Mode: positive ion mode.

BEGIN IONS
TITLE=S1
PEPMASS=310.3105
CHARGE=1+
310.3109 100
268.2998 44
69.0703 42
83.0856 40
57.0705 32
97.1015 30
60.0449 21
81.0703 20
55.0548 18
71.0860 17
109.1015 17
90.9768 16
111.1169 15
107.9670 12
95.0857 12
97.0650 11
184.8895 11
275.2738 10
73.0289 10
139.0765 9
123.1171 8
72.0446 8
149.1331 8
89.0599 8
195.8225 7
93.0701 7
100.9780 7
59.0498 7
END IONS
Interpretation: The ion is C20H40NO+. (p = 1.00). Elutes at 429 s.
Candidates for C20H39NO [M+H]+, with the chance of each: N-[(Z)-octadec-9-enyl]acetamide, CCCCCCCCC=CCCCCCCCCNC(C)=O (30%) | something else (70%)
Annotated peaks: 55.0548 C4H7+ | 57.0705 C4H9+ | 59.0498 C3H7O+ | 60.0449 C2H6NO+ | 69.0703 C5H9+ | 71.0860 C5H11+ | 72.0446 C3H6NO+ | 81.0703 C6H9+ | 83.0856 C6H11+ | 93.0701 C7H9+ | 95.0857 C7H11+ | 97.0650 C6H9O+ | 97.1015 C7H13+ | 109.1015 C8H13+ | 111.1169 C8H15+ | 123.1171 C9H15+ | 149.1331 C11H17+ | 268.2998 C18H38N+ (C2H2O lost) | 275.2738 C20H35+ (H2O + NH3 lost) | 310.3109 precursor

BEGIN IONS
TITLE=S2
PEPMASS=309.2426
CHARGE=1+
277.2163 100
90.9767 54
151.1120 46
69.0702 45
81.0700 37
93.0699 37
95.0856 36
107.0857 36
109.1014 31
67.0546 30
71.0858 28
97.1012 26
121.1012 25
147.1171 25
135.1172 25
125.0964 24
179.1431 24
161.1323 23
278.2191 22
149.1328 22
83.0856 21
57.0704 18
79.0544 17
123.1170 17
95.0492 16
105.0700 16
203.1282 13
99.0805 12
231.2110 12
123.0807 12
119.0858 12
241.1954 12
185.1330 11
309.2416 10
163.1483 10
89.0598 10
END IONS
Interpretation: The ion is C19H33O3+. (p = 1.00). Elutes at 387 s.
Annotated peaks: 57.0704 C4H9+ | 67.0546 C5H7+ | 69.0702 C5H9+ | 71.0858 C5H11+ | 79.0544 C6H7+ | 81.0700 C6H9+ | 83.0856 C6H11+ | 93.0699 C7H9+ | 95.0492 C6H7O+ | 95.0856 C7H11+ | 97.1012 C7H13+ | 99.0805 C6H11O+ | 105.0700 C8H9+ | 107.0857 C8H11+ | 109.1014 C8H13+ | 119.0858 C9H11+ | 121.1012 C9H13+ | 123.0807 C8H11O+ | 123.1170 C9H15+ | 125.0964 C8H13O+ | 135.1172 C10H15+ | 147.1171 C11H15+ | 149.1328 C11H17+ | 151.1120 C10H15O+ | 161.1323 C12H17+ | 163.1483 C12H19+ | 179.1431 C12H19O+ | 231.2110 C17H27+ (C2H6O3 lost) | 241.1954 C18H25+ (CH8O3 lost) | 277.2163 C18H29O2+ (CH4O lost) | 309.2416 precursor

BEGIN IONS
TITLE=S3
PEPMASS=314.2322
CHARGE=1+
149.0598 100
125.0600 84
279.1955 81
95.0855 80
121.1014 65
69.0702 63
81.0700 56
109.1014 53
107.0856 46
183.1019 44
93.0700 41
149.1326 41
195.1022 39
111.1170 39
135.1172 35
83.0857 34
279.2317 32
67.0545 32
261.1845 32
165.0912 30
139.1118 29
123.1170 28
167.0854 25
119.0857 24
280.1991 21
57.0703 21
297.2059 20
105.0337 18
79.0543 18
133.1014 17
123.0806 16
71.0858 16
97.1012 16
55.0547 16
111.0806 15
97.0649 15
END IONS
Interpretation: Best ion formula, uncertain: C17H32NO4+. (p = 0.81). Elutes at 273 s.
Annotated peaks: 55.0547 C4H7+ | 57.0703 C4H9+ | 67.0545 C5H7+ | 69.0702 C5H9+ | 71.0858 C5H11+ | 79.0543 C6H7+ | 81.0700 C6H9+ | 83.0857 C6H11+ | 93.0700 C7H9+ | 95.0855 C7H11+ | 97.0649 C6H9O+ | 97.1012 C7H13+ | 105.0337 C7H5O+ | 107.0856 C8H11+ | 109.1014 C8H13+ | 111.0806 C7H11O+ | 111.1170 C8H15+ | 119.0857 C9H11+ | 121.1014 C9H13+ | 123.0806 C8H11O+ | 123.1170 C9H15+ | 125.0600 C7H9O2+ | 133.1014 C10H13+ | 135.1172 C10H15+ | 139.1118 C9H15O+ | 149.0598 C9H9O2+ | 149.1326 C11H17+ | 165.0912 C10H13O2+ | 167.0854 C13H11+ | 183.1019 C10H15O3+ | 261.1845 C17H25O2+ (2 H2O + NH3 lost) | 279.1955 C17H27O3+ (H2O + NH3 lost) | 297.2059 C17H29O4+ (NH3 lost)

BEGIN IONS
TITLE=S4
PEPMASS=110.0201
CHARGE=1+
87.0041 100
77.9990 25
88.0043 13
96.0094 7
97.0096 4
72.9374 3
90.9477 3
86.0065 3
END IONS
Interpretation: No confident match or formula. Elutes at 302 s.

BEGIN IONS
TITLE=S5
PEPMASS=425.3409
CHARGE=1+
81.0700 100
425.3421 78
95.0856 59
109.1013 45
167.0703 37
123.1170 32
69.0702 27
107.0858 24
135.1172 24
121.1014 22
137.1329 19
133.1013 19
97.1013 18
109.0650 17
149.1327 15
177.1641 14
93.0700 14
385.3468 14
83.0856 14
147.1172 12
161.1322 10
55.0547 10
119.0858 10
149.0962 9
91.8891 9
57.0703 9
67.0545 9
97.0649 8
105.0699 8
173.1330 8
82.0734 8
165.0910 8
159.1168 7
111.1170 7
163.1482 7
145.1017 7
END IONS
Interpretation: The ion is C29H45O2+. (p = 0.90). Elutes at 437 s.
Annotated peaks: 55.0547 C4H7+ | 57.0703 C4H9+ | 67.0545 C5H7+ | 69.0702 C5H9+ | 81.0700 C6H9+ | 83.0856 C6H11+ | 93.0700 C7H9+ | 95.0856 C7H11+ | 97.0649 C6H9O+ | 97.1013 C7H13+ | 105.0699 C8H9+ | 107.0858 C8H11+ | 109.0650 C7H9O+ | 109.1013 C8H13+ | 111.1170 C8H15+ | 119.0858 C9H11+ | 121.1014 C9H13+ | 123.1170 C9H15+ | 133.1013 C10H13+ | 135.1172 C10H15+ | 137.1329 C10H17+ | 145.1017 C11H13+ | 147.1172 C11H15+ | 149.0962 C10H13O+ | 149.1327 C11H17+ | 159.1168 C12H15+ | 161.1322 C12H17+ | 163.1482 C12H19+ | 165.0910 C10H13O2+ | 173.1330 C13H17+ | 177.1641 C13H21+ | 425.3421 precursor

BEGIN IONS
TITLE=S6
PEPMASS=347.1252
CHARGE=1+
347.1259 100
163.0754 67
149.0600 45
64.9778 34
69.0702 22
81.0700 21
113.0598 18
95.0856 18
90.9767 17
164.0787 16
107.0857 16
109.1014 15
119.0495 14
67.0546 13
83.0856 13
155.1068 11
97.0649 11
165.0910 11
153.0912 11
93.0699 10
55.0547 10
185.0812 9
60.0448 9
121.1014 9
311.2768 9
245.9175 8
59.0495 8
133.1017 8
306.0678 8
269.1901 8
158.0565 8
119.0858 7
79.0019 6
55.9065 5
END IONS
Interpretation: The ion is C20H20NaO4+. Another ion of the same compound would help confirm this. (p = 0.96). Elutes at 324 s.
Annotated peaks: 55.0547 C4H7+ | 59.0495 C3H7O+ | 67.0546 C5H7+ | 69.0702 C5H9+ | 79.0019 CH3O4+ | 81.0700 C6H9+ | 83.0856 C6H11+ | 93.0699 C7H9+ | 95.0856 C7H11+ | 97.0649 C6H9O+ | 107.0857 C8H11+ | 109.1014 C8H13+ | 113.0598 C6H9O2+ | 119.0495 C8H7O+ | 119.0858 C9H11+ | 121.1014 C9H13+ | 133.1017 C10H13+ | 149.0600 C9H9O2+ | 153.0912 C9H13O2+ | 155.1068 C9H15O2+ | 163.0754 C10H11O2+ | 165.0910 C10H13O2+ | 185.0812 C9H13O4+ | 347.1259 precursor

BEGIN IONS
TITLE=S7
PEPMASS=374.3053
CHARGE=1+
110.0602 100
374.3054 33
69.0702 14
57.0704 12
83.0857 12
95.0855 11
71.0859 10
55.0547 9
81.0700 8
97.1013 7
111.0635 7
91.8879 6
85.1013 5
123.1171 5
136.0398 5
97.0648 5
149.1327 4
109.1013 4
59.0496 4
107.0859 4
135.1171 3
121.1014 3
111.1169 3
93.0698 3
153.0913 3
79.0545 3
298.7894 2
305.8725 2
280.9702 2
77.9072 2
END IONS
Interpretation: The ion is C24H40NO2+. (p = 1.00). Elutes at 439 s.
Annotated peaks: 55.0547 C4H7+ | 57.0704 C4H9+ | 69.0702 C5H9+ | 71.0859 C5H11+ | 81.0700 C6H9+ | 83.0857 C6H11+ | 85.1013 C6H13+ | 95.0855 C7H11+ | 97.0648 C6H9O+ | 97.1013 C7H13+ | 110.0602 C6H8NO+ | 123.1171 C9H15+ | 136.0398 C7H6NO2+ | 149.1327 C11H17+ | 374.3054 precursor

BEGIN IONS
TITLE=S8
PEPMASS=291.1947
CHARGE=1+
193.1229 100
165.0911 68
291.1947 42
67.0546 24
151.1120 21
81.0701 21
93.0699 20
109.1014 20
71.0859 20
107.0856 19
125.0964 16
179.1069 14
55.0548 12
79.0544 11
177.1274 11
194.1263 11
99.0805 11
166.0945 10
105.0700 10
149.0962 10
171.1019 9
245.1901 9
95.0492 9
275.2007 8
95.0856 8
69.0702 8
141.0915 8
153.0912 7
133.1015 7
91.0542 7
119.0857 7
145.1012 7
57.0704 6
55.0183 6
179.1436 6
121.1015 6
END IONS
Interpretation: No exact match. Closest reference: FA 18:3;O ([M+H-H2O]+ 277.2162), shifted by +13.9793 (+O -H2). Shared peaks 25, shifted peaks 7. That gives C18H27O3+. The formula is firmer than the structure. Elutes at 319 s.
Annotated peaks: 55.0548 C4H7+ | 57.0704 C4H9+ | 67.0546 C5H7+ | 69.0702 C5H9+ | 71.0859 C5H11+ | 79.0544 C6H7+ | 81.0701 C6H9+ | 91.0542 C7H7+ | 93.0699 C7H9+ | 95.0492 C6H7O+ | 95.0856 C7H11+ | 99.0805 C6H11O+ | 105.0700 C8H9+ | 107.0856 C8H11+ | 109.1014 C8H13+ | 119.0857 C9H11+ | 121.1015 C9H13+ | 133.1015 C10H13+ | 145.1012 C11H13+ | 149.0962 C10H13O+ | 151.1120 C10H15O+ | 165.0911 C10H13O2+ | 177.1274 C12H17O+ | 179.1069 C11H15O2+ | 179.1436 C12H19O+ | 193.1229 C12H17O2+ (C6H10O lost) | 291.1947 precursor

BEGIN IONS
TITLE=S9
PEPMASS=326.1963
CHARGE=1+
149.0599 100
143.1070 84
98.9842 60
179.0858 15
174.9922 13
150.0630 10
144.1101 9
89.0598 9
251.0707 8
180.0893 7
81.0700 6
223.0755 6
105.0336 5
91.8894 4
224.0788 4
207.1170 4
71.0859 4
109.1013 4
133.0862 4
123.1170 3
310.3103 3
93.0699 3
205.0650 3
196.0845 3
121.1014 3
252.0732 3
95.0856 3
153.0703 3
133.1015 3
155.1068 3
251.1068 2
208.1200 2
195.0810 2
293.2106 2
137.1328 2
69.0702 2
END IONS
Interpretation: C17H28NO5+; most likely C17H24O5 as [M+NH4]+. No structure assigned. (p = 0.99). Elutes at 325 s.
Candidates for C17H24O5 [M+NH4]+, with the chance of each: 2-(2-hexanoyloxyethoxy)ethyl benzoate, CCCCCC(=O)OCCOCCOC(=O)c1ccccc1 (35%) | 2-[2-(2,2-dimethylbutanoyloxy)ethoxy]ethyl benzoate, CCC(C)(C)C(=O)OCCOCCOC(=O)c1ccccc1 (8%) | something else (57%)
Annotated peaks: 81.0700 C6H9+ | 105.0336 C7H5O+ | 143.1070 C8H15O2+ | 149.0599 C9H9O2+ | 179.0858 C14H11+ | 207.1170 C16H15+

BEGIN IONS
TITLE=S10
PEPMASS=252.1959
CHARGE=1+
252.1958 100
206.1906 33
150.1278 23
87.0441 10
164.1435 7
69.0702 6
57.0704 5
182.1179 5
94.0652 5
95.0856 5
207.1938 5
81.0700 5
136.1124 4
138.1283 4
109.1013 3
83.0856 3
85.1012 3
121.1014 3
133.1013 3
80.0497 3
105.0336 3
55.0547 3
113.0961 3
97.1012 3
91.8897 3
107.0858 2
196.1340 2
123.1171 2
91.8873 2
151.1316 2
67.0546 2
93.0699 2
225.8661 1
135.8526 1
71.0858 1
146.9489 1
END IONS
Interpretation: The ion is C15H26NO2+. (p = 1.00). Elutes at 334 s.
Annotated peaks: 55.0547 C4H7+ | 57.0704 C4H9+ | 67.0546 C5H7+ | 69.0702 C5H9+ | 71.0858 C5H11+ | 80.0497 C5H6N+ | 81.0700 C6H9+ | 83.0856 C6H11+ | 85.1012 C6H13+ | 87.0441 C4H7O2+ | 93.0699 C7H9+ | 94.0652 C6H8N+ | 95.0856 C7H11+ | 97.1012 C7H13+ | 105.0336 C7H5O+ | 107.0858 C8H11+ | 109.1013 C8H13+ | 113.0961 C7H13O+ | 121.1014 C9H13+ | 123.1171 C9H15+ | 133.1013 C10H13+ | 136.1124 C9H14N+ | 138.1283 C9H16N+ | 150.1278 C10H16N+ | 164.1435 C11H18N+ (C4H8O2 lost) | 182.1179 C10H16NO2+ (C5H10 lost) | 196.1340 C11H18NO2+ (C4H8 lost) | 206.1906 C14H24N+ (CH2O2 lost) | 252.1958 precursor

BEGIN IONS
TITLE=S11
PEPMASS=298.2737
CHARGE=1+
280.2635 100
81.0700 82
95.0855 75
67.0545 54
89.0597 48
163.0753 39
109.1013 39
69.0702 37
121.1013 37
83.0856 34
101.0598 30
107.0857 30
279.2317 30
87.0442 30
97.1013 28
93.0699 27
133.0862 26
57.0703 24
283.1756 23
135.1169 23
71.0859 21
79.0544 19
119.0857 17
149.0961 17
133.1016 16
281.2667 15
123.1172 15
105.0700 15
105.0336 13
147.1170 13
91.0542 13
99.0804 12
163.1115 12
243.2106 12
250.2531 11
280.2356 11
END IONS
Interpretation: The ion is C18H36NO2+. (p = 0.97). Elutes at 282 s.
Annotated peaks: 57.0703 C4H9+ | 67.0545 C5H7+ | 69.0702 C5H9+ | 71.0859 C5H11+ | 79.0544 C6H7+ | 81.0700 C6H9+ | 83.0856 C6H11+ | 87.0442 C4H7O2+ | 91.0542 C7H7+ | 93.0699 C7H9+ | 95.0855 C7H11+ | 97.1013 C7H13+ | 99.0804 C6H11O+ | 101.0598 C5H9O2+ | 105.0700 C8H9+ | 107.0857 C8H11+ | 109.1013 C8H13+ | 119.0857 C9H11+ | 121.1013 C9H13+ | 123.1172 C9H15+ | 133.1016 C10H13+ | 135.1169 C10H15+ | 147.1170 C11H15+ | 149.0961 C10H13O+ | 163.1115 C11H15O+ | 250.2531 C17H32N+ (CH4O2 lost) | 280.2635 C18H34NO+ (H2O lost)

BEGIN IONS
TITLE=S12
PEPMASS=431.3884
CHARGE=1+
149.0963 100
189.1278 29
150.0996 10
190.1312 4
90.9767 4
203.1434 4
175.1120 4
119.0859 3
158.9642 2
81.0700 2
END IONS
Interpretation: The ion is C29H51O2+. (p = 0.96). Elutes at 400 s.
Annotated peaks: 149.0963 C10H13O+ | 189.1278 C13H17O+

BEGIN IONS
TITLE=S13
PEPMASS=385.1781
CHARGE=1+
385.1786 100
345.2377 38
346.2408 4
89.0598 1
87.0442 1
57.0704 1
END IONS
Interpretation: Not annotated. Elutes at 356 s.

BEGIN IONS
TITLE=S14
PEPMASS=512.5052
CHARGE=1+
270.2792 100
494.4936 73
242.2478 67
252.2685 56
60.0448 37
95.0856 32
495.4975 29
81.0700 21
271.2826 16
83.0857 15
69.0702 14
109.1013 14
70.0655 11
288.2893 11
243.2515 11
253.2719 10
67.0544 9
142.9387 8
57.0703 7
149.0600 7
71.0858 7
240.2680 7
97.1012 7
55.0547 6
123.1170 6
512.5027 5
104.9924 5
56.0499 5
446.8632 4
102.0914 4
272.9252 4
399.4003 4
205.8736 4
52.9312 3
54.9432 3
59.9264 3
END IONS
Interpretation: C32H66NO3+; most likely C32H65NO3 as [M+H]+. No structure assigned. (p = 0.94). Elutes at 441 s.
Annotated peaks: 55.0547 C4H7+ | 56.0499 C3H6N+ | 57.0703 C4H9+ | 60.0448 C2H6NO+ | 67.0544 C5H7+ | 69.0702 C5H9+ | 70.0655 C4H8N+ | 71.0858 C5H11+ | 81.0700 C6H9+ | 83.0857 C6H11+ | 95.0856 C7H11+ | 97.1012 C7H13+ | 102.0914 C5H12NO+ | 109.1013 C8H13+ | 123.1170 C9H15+ | 240.2680 C16H34N+ | 242.2478 C15H32NO+ | 252.2685 C17H34N+ | 270.2792 C17H36NO+ | 288.2893 C17H38NO2+ | 494.4936 C32H64NO2+ (H2O lost) | 512.5027 precursor

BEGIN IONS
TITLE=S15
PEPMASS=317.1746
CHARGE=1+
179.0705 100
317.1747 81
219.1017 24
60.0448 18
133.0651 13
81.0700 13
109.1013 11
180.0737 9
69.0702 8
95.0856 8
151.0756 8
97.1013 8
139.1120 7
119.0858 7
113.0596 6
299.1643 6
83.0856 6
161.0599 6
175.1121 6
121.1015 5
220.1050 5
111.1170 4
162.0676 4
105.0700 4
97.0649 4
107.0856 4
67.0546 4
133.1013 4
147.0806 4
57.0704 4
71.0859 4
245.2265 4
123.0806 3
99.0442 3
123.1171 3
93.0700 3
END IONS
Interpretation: The ion is C19H25O4+. (p = 0.99). Elutes at 275 s.
Annotated peaks: 69.0702 C5H9+ | 81.0700 C6H9+ | 83.0856 C6H11+ | 95.0856 C7H11+ | 97.0649 C6H9O+ | 97.1013 C7H13+ | 105.0700 C8H9+ | 107.0856 C8H11+ | 109.1013 C8H13+ | 111.1170 C8H15+ | 113.0596 C6H9O2+ | 119.0858 C9H11+ | 121.1015 C9H13+ | 133.0651 C9H9O+ | 139.1120 C9H15O+ | 151.0756 C9H11O2+ | 161.0599 C10H9O2+ | 175.1121 C12H15O+ | 179.0705 C10H11O3+ | 219.1017 C13H15O3+ (C6H10O lost) | 299.1643 C19H23O3+ (H2O lost) | 317.1747 precursor

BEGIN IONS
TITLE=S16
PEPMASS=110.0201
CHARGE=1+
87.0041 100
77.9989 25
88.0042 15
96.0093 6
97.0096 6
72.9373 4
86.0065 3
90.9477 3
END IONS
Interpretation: No confident match or formula. Elutes at 323 s.

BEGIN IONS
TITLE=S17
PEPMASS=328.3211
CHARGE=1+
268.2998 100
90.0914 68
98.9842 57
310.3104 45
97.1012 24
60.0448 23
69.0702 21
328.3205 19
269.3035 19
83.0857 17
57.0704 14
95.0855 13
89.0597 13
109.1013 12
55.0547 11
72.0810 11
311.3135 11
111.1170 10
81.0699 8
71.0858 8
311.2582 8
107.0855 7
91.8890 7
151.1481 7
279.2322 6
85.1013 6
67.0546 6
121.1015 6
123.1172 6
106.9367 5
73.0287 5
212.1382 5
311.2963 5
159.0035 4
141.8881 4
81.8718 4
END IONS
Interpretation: C20H42NO2+; most likely C20H41NO2 as [M+H]+. No structure assigned. (p = 0.93). Elutes at 392 s.
Candidates for C20H41NO2 [M+H]+, with the chance of each: N-[(2S,3R)-3-hydroxyoctadecan-2-yl]acetamide, CCCCCCCCCCCCCCCC(O)C(C)NC(C)=O (49%) | something else (51%)
Annotated peaks: 55.0547 C4H7+ | 57.0704 C4H9+ | 60.0448 C2H6NO+ | 67.0546 C5H7+ | 69.0702 C5H9+ | 71.0858 C5H11+ | 72.0810 C4H10N+ | 73.0287 C3H5O2+ | 81.0699 C6H9+ | 83.0857 C6H11+ | 85.1013 C6H13+ | 90.0914 C4H12NO+ | 95.0855 C7H11+ | 97.1012 C7H13+ | 107.0855 C8H11+ | 109.1013 C8H13+ | 111.1170 C8H15+ | 121.1015 C9H13+ | 123.1172 C9H15+ | 151.1481 C11H19+ | 268.2998 C18H38N+ (C2H4O2 lost) | 310.3104 C20H40NO+ (H2O lost) | 328.3205 precursor

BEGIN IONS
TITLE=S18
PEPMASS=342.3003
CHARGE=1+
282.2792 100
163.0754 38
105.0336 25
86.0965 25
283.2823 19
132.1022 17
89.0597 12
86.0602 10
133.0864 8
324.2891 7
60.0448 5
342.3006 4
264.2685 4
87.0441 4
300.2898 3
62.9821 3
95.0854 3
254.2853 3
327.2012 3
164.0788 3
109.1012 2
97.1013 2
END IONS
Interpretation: C20H40NO3+; most likely C20H39NO3 as [M+H]+. No structure assigned. (p = 0.91). Elutes at 382 s.
Annotated peaks: 60.0448 C2H6NO+ | 86.0602 C4H8NO+ | 86.0965 C5H12N+ | 105.0336 C7H5O+ | 132.1022 C6H14NO2+ | 264.2685 C18H34N+ (C2H6O3 lost) | 282.2792 C18H36NO+ (C2H4O2 lost) | 342.3006 precursor

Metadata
Sample origin: Homo sapiens
Instrument: Q Exactive
Study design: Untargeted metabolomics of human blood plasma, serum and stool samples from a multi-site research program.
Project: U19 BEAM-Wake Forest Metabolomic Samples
Tags: Serum, Plasma, Fecal
Accession: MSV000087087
